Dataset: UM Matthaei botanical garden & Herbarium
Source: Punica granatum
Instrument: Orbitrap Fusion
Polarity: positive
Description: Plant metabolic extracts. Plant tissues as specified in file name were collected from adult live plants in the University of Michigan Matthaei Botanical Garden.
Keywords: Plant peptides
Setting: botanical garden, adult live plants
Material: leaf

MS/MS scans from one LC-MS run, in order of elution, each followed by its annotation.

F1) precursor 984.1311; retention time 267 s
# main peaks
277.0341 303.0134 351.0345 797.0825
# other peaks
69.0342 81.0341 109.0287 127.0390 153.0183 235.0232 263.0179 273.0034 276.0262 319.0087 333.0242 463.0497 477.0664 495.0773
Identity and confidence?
Ion formula C42H34NO27+; adduct and structure open. Likely class: Tannins.
Annotated peaks: m/z 797.0825 C35H25O22+ | m/z 495.0773 C21H19O14+ | m/z 477.0664 C21H17O13+ | m/z 463.0497 C20H15O13+ | m/z 351.0345 C15H11O10+ | m/z 333.0242 C15H9O9+ | m/z 277.0341 C13H9O7+ | m/z 235.0232 C11H7O6+ | m/z 153.0183 C7H5O4+ | m/z 109.0287 C6H5O2+ | m/z 81.0341 C5H5O+ | m/z 69.0342 C4H5O+
Chance of each structure for C42H30O27 [M+NH4]+: 0.08 COC(=O)C(=O)CC1C(=O)OC2C3COC(=O)c4cc(O)c(O)c(O)c4-c4c(cc(O)c(O)c4O)C(=O)OC2C(OC(=O)c2cc(O)c(O)c4c2C1C(=O)O4)C(OC(=O)c1cc(O)c(O)c(O)c1)O3 | 0.04 COC(=O)C1(O)C(=O)C2=C3C(=O)OC(C2O)C(C2OC(=O)c4cc(O)c(O)c(O)c4-c4c(cc(O)c(O)c4O)C(=O)OCC2OC(=O)c2cc(O)c(O)c(O)c2)OC(=O)c2cc(O)c(O)c(O)c2C31 | 0.88 something else

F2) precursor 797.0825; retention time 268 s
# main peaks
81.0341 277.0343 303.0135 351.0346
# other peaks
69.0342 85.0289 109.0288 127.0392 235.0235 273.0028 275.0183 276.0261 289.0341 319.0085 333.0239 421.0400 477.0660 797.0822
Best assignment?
Ion formula C35H25O22+; adduct and structure open. Likely class: Tannins.
Annotated peaks: m/z 797.0822 precursor | m/z 477.0660 C21H17O13+ | m/z 421.0400 C18H13O12+ | m/z 351.0346 C15H11O10+ | m/z 333.0239 C15H9O9+ | m/z 289.0341 C14H9O7+ | m/z 277.0343 C13H9O7+ | m/z 275.0183 C13H7O7+ | m/z 235.0235 C11H7O6+ | m/z 109.0288 C6H5O2+ | m/z 85.0289 C4H5O2+ | m/z 81.0341 C5H5O+ | m/z 69.0342 C4H5O+

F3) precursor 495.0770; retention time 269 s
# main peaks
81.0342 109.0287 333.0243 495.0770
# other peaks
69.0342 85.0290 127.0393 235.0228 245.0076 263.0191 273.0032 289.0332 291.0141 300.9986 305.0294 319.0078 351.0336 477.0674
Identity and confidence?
Ion formula C21H19O14+; adduct and structure open.
Annotated peaks: m/z 495.0770 precursor | m/z 477.0674 C21H17O13+ loss of H2O | m/z 351.0336 C15H11O10+ | m/z 333.0243 C15H9O9+ | m/z 305.0294 C14H9O8+ | m/z 291.0141 C13H7O8+ | m/z 289.0332 C14H9O7+ | m/z 263.0191 C12H7O7+ | m/z 235.0228 C11H7O6+ | m/z 109.0287 C6H5O2+ | m/z 85.0290 C4H5O2+ | m/z 81.0342 C5H5O+ | m/z 69.0342 C4H5O+

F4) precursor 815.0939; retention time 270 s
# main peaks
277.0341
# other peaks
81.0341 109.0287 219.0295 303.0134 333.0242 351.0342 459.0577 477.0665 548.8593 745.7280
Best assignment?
Level 3: related to the [M+H]+ ion of Pedunculagin, O=CC1OC(=O)c2cc(O)c(O)c(O)c2-c2c(cc(O)c(O)c2O)C(=O)OC1C1OC(=O)c2cc(O)c(O)c(O)c2-c2c(cc(O)c(O)c2O)C(=O)OCC1O, with +CH2O (+30.0106 Da). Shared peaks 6, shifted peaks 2. Ion C35H27O23+, neutral C35H26O23. Treat the relationship as a lead only.
Annotated peaks: m/z 477.0665 C21H17O13+ | m/z 351.0342 C15H11O10+ | m/z 333.0242 C15H9O9+ | m/z 277.0341 C13H9O7+ | m/z 81.0341 C5H5O+

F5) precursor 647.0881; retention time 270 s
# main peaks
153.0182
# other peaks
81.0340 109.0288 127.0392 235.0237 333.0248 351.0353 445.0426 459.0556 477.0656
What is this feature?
Ion formula C28H23O18+; adduct and structure open.
Annotated peaks: m/z 459.0556 C21H15O12+ | m/z 445.0426 C20H13O12+ | m/z 333.0248 C15H9O9+ | m/z 153.0182 C7H5O4+ | m/z 109.0288 C6H5O2+ | m/z 81.0340 C5H5O+

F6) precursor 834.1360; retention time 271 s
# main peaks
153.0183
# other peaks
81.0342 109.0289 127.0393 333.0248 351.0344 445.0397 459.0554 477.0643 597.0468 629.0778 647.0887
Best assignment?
Ion formula C35H32NO23+; adduct and structure open.
Annotated peaks: m/z 647.0887 C28H23O18+ | m/z 629.0778 C28H21O17+ | m/z 459.0554 C21H15O12+ | m/z 445.0397 C20H13O12+ | m/z 333.0248 C15H9O9+ | m/z 153.0183 C7H5O4+ | m/z 109.0289 C6H5O2+ | m/z 81.0342 C5H5O+

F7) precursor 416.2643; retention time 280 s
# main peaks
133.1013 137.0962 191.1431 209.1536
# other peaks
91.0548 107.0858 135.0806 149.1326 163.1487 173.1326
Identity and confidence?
Best ion formula, uncertain: C21H38NO7+.
Annotated peaks: m/z 209.1536 C13H21O2+ | m/z 191.1431 C13H19O+ | m/z 173.1326 C13H17+ | m/z 149.1326 C11H17+ | m/z 137.0962 C9H13O+ | m/z 133.1013 C10H13+

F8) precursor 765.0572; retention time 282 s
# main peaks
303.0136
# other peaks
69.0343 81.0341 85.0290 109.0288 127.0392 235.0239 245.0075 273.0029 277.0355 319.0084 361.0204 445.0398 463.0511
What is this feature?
Ion formula C34H21O21+; adduct and structure open. Likely class: Tannins.
Annotated peaks: m/z 109.0288 C6H5O2+ | m/z 81.0341 C5H5O+ | m/z 69.0343 C4H5O+

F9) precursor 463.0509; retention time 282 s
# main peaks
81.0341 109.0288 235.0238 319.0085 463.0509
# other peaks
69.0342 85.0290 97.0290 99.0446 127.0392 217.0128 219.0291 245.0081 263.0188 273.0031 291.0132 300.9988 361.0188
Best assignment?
Ion formula C20H15O13+; adduct and structure open.
Annotated peaks: m/z 463.0509 precursor | m/z 361.0188 C16H9O10+ | m/z 291.0132 C13H7O8+ | m/z 263.0188 C12H7O7+ | m/z 235.0238 C11H7O6+ | m/z 219.0291 C11H7O5+ | m/z 109.0288 C6H5O2+ | m/z 99.0446 C5H7O2+ | m/z 97.0290 C5H5O2+ | m/z 85.0290 C4H5O2+ | m/z 81.0341 C5H5O+ | m/z 69.0342 C4H5O+

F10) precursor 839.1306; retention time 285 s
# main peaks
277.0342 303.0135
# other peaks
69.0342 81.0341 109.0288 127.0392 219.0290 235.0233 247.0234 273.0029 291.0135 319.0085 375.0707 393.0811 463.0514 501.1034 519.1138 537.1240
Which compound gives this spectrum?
Ion C38H31O22+, likely [M+H]+ of C38H30O22; structure open.
Annotated peaks: m/z 519.1138 C24H23O13+ | m/z 501.1034 C24H21O12+ | m/z 463.0514 C20H15O13+ | m/z 393.0811 C18H17O10+ | m/z 375.0707 C18H15O9+ | m/z 291.0135 C13H7O8+ | m/z 277.0342 C13H9O7+ | m/z 247.0234 C12H7O6+ | m/z 235.0233 C11H7O6+ | m/z 219.0290 C11H7O5+ | m/z 109.0288 C6H5O2+ | m/z 81.0341 C5H5O+ | m/z 69.0342 C4H5O+

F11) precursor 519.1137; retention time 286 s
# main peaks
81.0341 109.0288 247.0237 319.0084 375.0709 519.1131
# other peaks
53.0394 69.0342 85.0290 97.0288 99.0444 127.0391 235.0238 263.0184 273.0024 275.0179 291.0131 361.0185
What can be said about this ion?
Ion formula C24H23O13+; adduct and structure open.
Annotated peaks: m/z 519.1131 precursor | m/z 375.0709 C18H15O9+ | m/z 361.0185 C16H9O10+ | m/z 291.0131 C13H7O8+ | m/z 275.0179 C13H7O7+ | m/z 263.0184 C12H7O7+ | m/z 247.0237 C12H7O6+ | m/z 235.0238 C11H7O6+ | m/z 109.0288 C6H5O2+ | m/z 99.0444 C5H7O2+ | m/z 97.0288 C5H5O2+ | m/z 85.0290 C4H5O2+ | m/z 81.0341 C5H5O+ | m/z 69.0342 C4H5O+

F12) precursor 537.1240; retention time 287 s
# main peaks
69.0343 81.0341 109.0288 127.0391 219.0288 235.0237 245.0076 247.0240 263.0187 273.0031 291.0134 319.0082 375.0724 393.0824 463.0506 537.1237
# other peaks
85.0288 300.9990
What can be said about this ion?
Best ion formula, uncertain: C24H25O14+. May be an in-source fragment of F10.
Annotated peaks: m/z 537.1237 precursor | m/z 463.0506 C20H15O13+ loss of C4H10O | m/z 393.0824 C18H17O10+ | m/z 375.0724 C18H15O9+ | m/z 291.0134 C13H7O8+ | m/z 263.0187 C12H7O7+ | m/z 247.0240 C12H7O6+ | m/z 235.0237 C11H7O6+ | m/z 219.0288 C11H7O5+ | m/z 109.0288 C6H5O2+ | m/z 85.0288 C4H5O2+ | m/z 81.0341 C5H5O+ | m/z 69.0343 C4H5O+

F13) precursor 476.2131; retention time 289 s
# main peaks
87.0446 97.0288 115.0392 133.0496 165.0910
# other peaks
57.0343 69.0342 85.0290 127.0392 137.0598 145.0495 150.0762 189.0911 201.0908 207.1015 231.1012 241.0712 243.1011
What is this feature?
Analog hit: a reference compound | CC(C)=CCc1cc(OC2OC(COC3OCC(O)(CO)C3O)C(O)C(O)C2O)ccc1O | [M+NH4]+ | delta -14.0157 | -CH2. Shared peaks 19, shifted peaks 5. Likely C21H30O11, observed as [M+NH4]+. Reads as one CH2 fewer (demethylated form or lower homolog). The link is tentative.
Annotated peaks: m/z 243.1011 C15H15O3+ | m/z 241.0712 C11H13O6+ | m/z 231.1012 C14H15O3+ | m/z 207.1015 C12H15O3+ | m/z 189.0911 C12H13O2+ | m/z 165.0910 C10H13O2+ | m/z 150.0762 C5H12NO4+ | m/z 145.0495 C6H9O4+ | m/z 133.0496 C5H9O4+ | m/z 115.0392 C5H7O3+ | m/z 97.0288 C5H5O2+ | m/z 87.0446 C4H7O2+ | m/z 85.0290 C4H5O2+ | m/z 69.0342 C4H5O+ | m/z 57.0343 C3H5O+

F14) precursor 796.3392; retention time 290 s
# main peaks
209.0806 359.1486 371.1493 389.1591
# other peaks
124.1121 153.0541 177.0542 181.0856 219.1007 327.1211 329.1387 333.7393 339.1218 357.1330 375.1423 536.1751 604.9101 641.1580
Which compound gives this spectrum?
Ion C38H54NO17+, likely [M+NH4]+ of C38H50O17; structure open.
Annotated peaks: m/z 389.1591 C21H25O7+ | m/z 371.1493 C21H23O6+ | m/z 359.1486 C20H23O6+ | m/z 357.1330 C20H21O6+ | m/z 339.1218 C20H19O5+ | m/z 329.1387 C19H21O5+ | m/z 219.1007 C13H15O3+ | m/z 209.0806 C11H13O4+ | m/z 181.0856 C10H13O3+ | m/z 177.0542 C10H9O3+ | m/z 153.0541 C8H9O3+

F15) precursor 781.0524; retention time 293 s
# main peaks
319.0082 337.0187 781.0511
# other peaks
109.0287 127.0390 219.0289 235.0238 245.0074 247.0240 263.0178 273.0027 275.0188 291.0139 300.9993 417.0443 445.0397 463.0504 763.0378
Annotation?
Ion formula C34H21O22+; adduct and structure open.
Annotated peaks: m/z 781.0511 precursor | m/z 445.0397 C20H13O12+ | m/z 417.0443 C19H13O11+ | m/z 337.0187 C14H9O10+ | m/z 291.0139 C13H7O8+ | m/z 275.0188 C13H7O7+ | m/z 263.0178 C12H7O7+ | m/z 247.0240 C12H7O6+ | m/z 235.0238 C11H7O6+ | m/z 219.0289 C11H7O5+ | m/z 109.0287 C6H5O2+

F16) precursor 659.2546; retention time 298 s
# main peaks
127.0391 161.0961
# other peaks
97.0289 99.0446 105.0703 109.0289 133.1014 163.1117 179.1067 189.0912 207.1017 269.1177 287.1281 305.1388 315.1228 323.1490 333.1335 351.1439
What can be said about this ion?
Best ion formula, uncertain: C30H43O16+.
Annotated peaks: m/z 351.1439 C18H23O7+ | m/z 333.1335 C18H21O6+ | m/z 323.1490 C17H23O6+ | m/z 207.1017 C12H15O3+ | m/z 189.0912 C12H13O2+ | m/z 179.1067 C11H15O2+ | m/z 163.1117 C11H15O+ | m/z 161.0961 C11H13O+ | m/z 133.1014 C10H13+ | m/z 105.0703 C8H9+ | m/z 99.0446 C5H7O2+

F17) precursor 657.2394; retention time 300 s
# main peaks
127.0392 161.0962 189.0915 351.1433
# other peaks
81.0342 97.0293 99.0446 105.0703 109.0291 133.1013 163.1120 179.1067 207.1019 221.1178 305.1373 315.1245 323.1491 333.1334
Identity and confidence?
Best ion formula, uncertain: C30H41O16+.
Annotated peaks: m/z 351.1433 C18H23O7+ | m/z 333.1334 C18H21O6+ | m/z 323.1491 C17H23O6+ | m/z 315.1245 C18H19O5+ | m/z 305.1373 C17H21O5+ | m/z 221.1178 C13H17O3+ | m/z 207.1019 C12H15O3+ | m/z 189.0915 C12H13O2+ | m/z 179.1067 C11H15O2+ | m/z 163.1120 C11H15O+ | m/z 161.0962 C11H13O+ | m/z 133.1013 C10H13+ | m/z 109.0291 C6H5O2+ | m/z 105.0703 C8H9+ | m/z 99.0446 C5H7O2+ | m/z 97.0293 C5H5O2+ | m/z 81.0342 C5H5O+

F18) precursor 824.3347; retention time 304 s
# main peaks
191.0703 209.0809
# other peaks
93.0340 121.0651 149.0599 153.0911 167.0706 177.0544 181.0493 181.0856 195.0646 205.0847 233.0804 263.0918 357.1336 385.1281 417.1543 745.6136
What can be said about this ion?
Ion C39H54NO18+, likely [M+NH4]+ of C39H50O18; structure open.
Annotated peaks: m/z 417.1543 C22H25O8+ | m/z 385.1281 C21H21O7+ | m/z 263.0918 C14H15O5+ | m/z 209.0809 C11H13O4+ | m/z 191.0703 C11H11O3+ | m/z 181.0856 C10H13O3+ | m/z 181.0493 C9H9O4+ | m/z 177.0544 C10H9O3+ | m/z 167.0706 C9H11O3+ | m/z 153.0911 C9H13O2+ | m/z 149.0599 C9H9O2+
Chance of each structure for C39H50O18 [M+NH4]+: 0.09 COc1cc(C2OCC3C(c4cc(OC)c(OC(CO)C(O)c5cc(OC)c(OC6OC(CO)C(O)C(O)C6O)c(OC)c5)c(OC)c4)OCC23)cc(OC)c1O | 0.07 COc1cc(C(O)C(CO)Oc2c(OC)cc(C3OCC4C(c5cc(OC)c(OC6OC(CO)C(O)C(O)C6O)c(OC)c5)OCC34)cc2OC)cc(OC)c1O | 0.84 something else

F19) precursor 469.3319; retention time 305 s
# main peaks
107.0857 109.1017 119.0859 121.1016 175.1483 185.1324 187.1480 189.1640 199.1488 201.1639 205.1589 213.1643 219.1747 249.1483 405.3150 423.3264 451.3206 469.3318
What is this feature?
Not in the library, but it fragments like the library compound (C=C(C)C1CCC2(C(=O)O)CCC3(C)C(CCC4C5(C)CCC(=O)C(C)(C)C5C(O)CC43C)C12) offset by -2.0157 = -H2. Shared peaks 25, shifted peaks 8. So [M+H]+ of C30H44O4. Treat the relationship as a lead only.
Annotated peaks: m/z 469.3318 precursor | m/z 451.3206 C30H43O3+ loss of H2O | m/z 405.3150 C29H41O+ loss of CH2O2 + H2O | m/z 219.1747 C15H23O+ | m/z 213.1643 C16H21+ | m/z 205.1589 C14H21O+ | m/z 201.1639 C15H21+ | m/z 199.1488 C15H19+ | m/z 189.1640 C14H21+ | m/z 187.1480 C14H19+ | m/z 185.1324 C14H17+ | m/z 175.1483 C13H19+ | m/z 121.1016 C9H13+ | m/z 119.0859 C9H11+ | m/z 109.1017 C8H13+ | m/z 107.0857 C8H11+

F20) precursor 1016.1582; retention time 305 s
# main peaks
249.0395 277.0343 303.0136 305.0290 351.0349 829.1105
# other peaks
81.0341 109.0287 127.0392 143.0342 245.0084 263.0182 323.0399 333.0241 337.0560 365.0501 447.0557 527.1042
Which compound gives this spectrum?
Ion C43H38NO28+, likely [M+NH4]+ of C43H34O28; structure open. Likely class: Tannins.
Annotated peaks: m/z 829.1105 C36H29O23+ | m/z 447.0557 C20H15O12+ | m/z 365.0501 C16H13O10+ | m/z 351.0349 C15H11O10+ | m/z 337.0560 C15H13O9+ | m/z 333.0241 C15H9O9+ | m/z 323.0399 C14H11O9+ | m/z 305.0290 C14H9O8+ | m/z 277.0343 C13H9O7+ | m/z 263.0182 C12H7O7+ | m/z 249.0395 C12H9O6+ | m/z 143.0342 C6H7O4+ | m/z 109.0287 C6H5O2+ | m/z 81.0341 C5H5O+
Chance of each structure for C43H34O28 [M+NH4]+: 0.20 COC(=O)CC12Oc3c(O)c(O)cc(C(=O)OC4C5COC(=O)c6cc(O)c(O)c(O)c6-c6c(cc(O)c(O)c6O)C(=O)OC4C(O)C(OC(=O)c4cc(O)c(O)c(O)c4)O5)c3C1C(C(=O)OC)OC2=O | 0.80 something else

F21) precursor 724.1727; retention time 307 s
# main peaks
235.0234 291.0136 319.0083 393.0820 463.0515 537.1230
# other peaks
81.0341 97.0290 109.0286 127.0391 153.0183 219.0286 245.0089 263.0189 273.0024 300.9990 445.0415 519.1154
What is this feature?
Ion C31H34NO19+, likely [M+NH4]+ of C31H30O19; structure open.
Annotated peaks: m/z 537.1230 C24H25O14+ | m/z 519.1154 C24H23O13+ | m/z 463.0515 C20H15O13+ | m/z 445.0415 C20H13O12+ | m/z 393.0820 C18H17O10+ | m/z 291.0136 C13H7O8+ | m/z 263.0189 C12H7O7+ | m/z 235.0234 C11H7O6+ | m/z 219.0286 C11H7O5+ | m/z 153.0183 C7H5O4+ | m/z 109.0286 C6H5O2+ | m/z 97.0290 C5H5O2+ | m/z 81.0341 C5H5O+

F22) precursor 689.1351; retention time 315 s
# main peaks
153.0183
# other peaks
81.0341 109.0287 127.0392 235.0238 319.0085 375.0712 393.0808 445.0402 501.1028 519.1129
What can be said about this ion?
Ion C31H29O18+, likely [M+H]+ of C31H28O18; structure open.
Annotated peaks: m/z 501.1028 C24H21O12+ | m/z 445.0402 C20H13O12+ | m/z 153.0183 C7H5O4+ | m/z 109.0287 C6H5O2+ | m/z 81.0341 C5H5O+

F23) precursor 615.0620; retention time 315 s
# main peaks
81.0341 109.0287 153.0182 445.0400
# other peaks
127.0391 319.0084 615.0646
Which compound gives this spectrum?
Ion formula C27H19O17+; adduct and structure open.
Annotated peaks: m/z 615.0646 precursor | m/z 445.0400 C20H13O12+ | m/z 153.0182 C7H5O4+ | m/z 109.0287 C6H5O2+ | m/z 81.0341 C5H5O+

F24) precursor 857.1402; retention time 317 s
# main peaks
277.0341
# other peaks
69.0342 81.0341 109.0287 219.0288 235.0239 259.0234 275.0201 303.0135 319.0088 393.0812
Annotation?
Ion formula C38H33O23+; adduct and structure open.
Annotated peaks: m/z 393.0812 C18H17O10+ | m/z 277.0341 C13H9O7+ | m/z 81.0341 C5H5O+

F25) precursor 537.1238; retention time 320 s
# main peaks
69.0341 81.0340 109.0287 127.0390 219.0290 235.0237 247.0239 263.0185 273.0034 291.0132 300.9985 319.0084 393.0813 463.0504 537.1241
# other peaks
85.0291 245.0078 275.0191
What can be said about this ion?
Best ion formula, uncertain: C24H25O14+.
Annotated peaks: m/z 537.1241 precursor | m/z 463.0504 C20H15O13+ loss of C4H10O | m/z 393.0813 C18H17O10+ | m/z 291.0132 C13H7O8+ | m/z 275.0191 C13H7O7+ | m/z 263.0185 C12H7O7+ | m/z 247.0239 C12H7O6+ | m/z 235.0237 C11H7O6+ | m/z 219.0290 C11H7O5+ | m/z 109.0287 C6H5O2+ | m/z 85.0291 C4H5O2+ | m/z 81.0340 C5H5O+ | m/z 69.0341 C4H5O+

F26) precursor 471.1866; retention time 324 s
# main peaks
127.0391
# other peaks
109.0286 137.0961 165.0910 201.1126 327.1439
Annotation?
Ion formula C22H31O11+; adduct and structure open. Likely class: Saccharolipids.
Annotated peaks: m/z 165.0910 C10H13O2+ | m/z 137.0961 C9H13O+

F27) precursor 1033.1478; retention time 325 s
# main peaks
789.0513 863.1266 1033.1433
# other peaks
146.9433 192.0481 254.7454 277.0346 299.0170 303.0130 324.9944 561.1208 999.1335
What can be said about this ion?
Unassigned.

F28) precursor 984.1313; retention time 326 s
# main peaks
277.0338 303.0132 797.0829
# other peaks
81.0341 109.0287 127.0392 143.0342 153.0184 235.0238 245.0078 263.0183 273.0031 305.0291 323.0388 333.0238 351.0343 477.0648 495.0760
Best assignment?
Ion formula C42H34NO27+; adduct and structure open.
Annotated peaks: m/z 797.0829 C35H25O22+ | m/z 495.0760 C21H19O14+ | m/z 477.0648 C21H17O13+ | m/z 351.0343 C15H11O10+ | m/z 333.0238 C15H9O9+ | m/z 323.0388 C14H11O9+ | m/z 305.0291 C14H9O8+ | m/z 277.0338 C13H9O7+ | m/z 263.0183 C12H7O7+ | m/z 235.0238 C11H7O6+ | m/z 153.0184 C7H5O4+ | m/z 143.0342 C6H7O4+ | m/z 109.0287 C6H5O2+ | m/z 81.0341 C5H5O+
Chance of each structure for C42H30O27 [M+NH4]+: 0.08 COC(=O)C(=O)CC1C(=O)OC2C3COC(=O)c4cc(O)c(O)c(O)c4-c4c(cc(O)c(O)c4O)C(=O)OC2C(OC(=O)c2cc(O)c(O)c4c2C1C(=O)O4)C(OC(=O)c1cc(O)c(O)c(O)c1)O3 | 0.04 COC(=O)C1(O)C(=O)C2=C3C(=O)OC(C2O)C(C2OC(=O)c4cc(O)c(O)c(O)c4-c4c(cc(O)c(O)c4O)C(=O)OCC2OC(=O)c2cc(O)c(O)c(O)c2)OC(=O)c2cc(O)c(O)c(O)c2C31 | 0.88 something else

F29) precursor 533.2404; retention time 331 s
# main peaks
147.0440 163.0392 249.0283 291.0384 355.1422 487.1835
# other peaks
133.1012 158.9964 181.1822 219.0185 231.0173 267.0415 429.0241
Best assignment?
Not annotated.
